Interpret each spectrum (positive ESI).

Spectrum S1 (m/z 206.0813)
strong (>30%): 118.0650 [C8H8N+ (loss of C3H4O3)] 130.0650 [C9H8N+ indolylmethyl (quinolinium)] 146.0600 [C9H8NO+ (loss of C2H4O2)] 160.0758 [C10H10NO+ (loss of CH2O2)] 170.0598 [C11H8NO+ (loss of 2 H2O)] 188.0703 [C11H10NO2+ (loss of H2O)]
medium (5-30%): 132.0813 [C9H10N+ (loss of C2H2O3)] 142.0653 [C10H8N+ (loss of CH2O2 + H2O)] 143.0742 144.0802 [C10H10N+ (loss of CH2O3)]
Call: [M+H]+, C11H11NO3, O=C(O)C(O)Cc1c[nH]c2ccccc12, Indolelactic acid [level 2]. Belongs to Indoles and derivatives.

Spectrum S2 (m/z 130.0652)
strong (>30%): 103.0544 [C8H7+ (loss of HCN)] 130.0652 [C9H8N+ precursor]
medium (5-30%): 56.9427 77.0389 [C6H5+ (loss of C3H3N)] 128.0501
weak (<5%): 51.0233 [C4H3+ (loss of C5H5N)] 55.9343 72.9368 84.0803 102.0467
Call: The ion is C9H8N+. Possibly formed in the source.

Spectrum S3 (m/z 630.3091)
strong (>30%): 497.2349 515.2448 612.2974 [C35H39FN5O4+ (loss of H2O)] 630.3079 [C35H41FN5O5+ precursor]
medium (5-30%): 86.0966 [C5H12N+] 182.0805 [C9H12NO3+] 357.1787 479.2264 [C26H31N4O5+ (loss of C9H10FN)] 487.2503 498.2384
Call: Formula only (level 4): C35H40FN5O5, [M+H]+.

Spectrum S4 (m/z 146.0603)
strong (>30%): 91.0541 [C7H7+ (loss of C2HNO)] 118.0653 [C8H8N+ (loss of CO)]
medium (5-30%): 57.9352 117.0568 [C8H7N+•] 128.0488 [C9H6N+ (loss of H2O)] 146.0596 [C9H8NO+ precursor]
weak (<5%): 44.0505 65.0393 77.0372 100.9576
Call: The ion is C9H8NO+.

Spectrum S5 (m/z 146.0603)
strong (>30%): 91.0541 [C7H7+ (loss of C2HNO)] 118.0643 [C8H8N+ (loss of CO)]
medium (5-30%): 57.9352 117.0570 [C8H7N+•] 128.0495 [C9H6N+ (loss of H2O)] 146.0603 [C9H8NO+ precursor]
weak (<5%): 43.0536 82.0654 101.0379 103.0517
Call: The ion is C9H8NO+. Possibly formed in the source.

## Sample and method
Organism or sample type: Homo sapiens
Mass spectrometer: 6545 Q-TOF LC/MS
This injection: dose: 50 uL injection
Study: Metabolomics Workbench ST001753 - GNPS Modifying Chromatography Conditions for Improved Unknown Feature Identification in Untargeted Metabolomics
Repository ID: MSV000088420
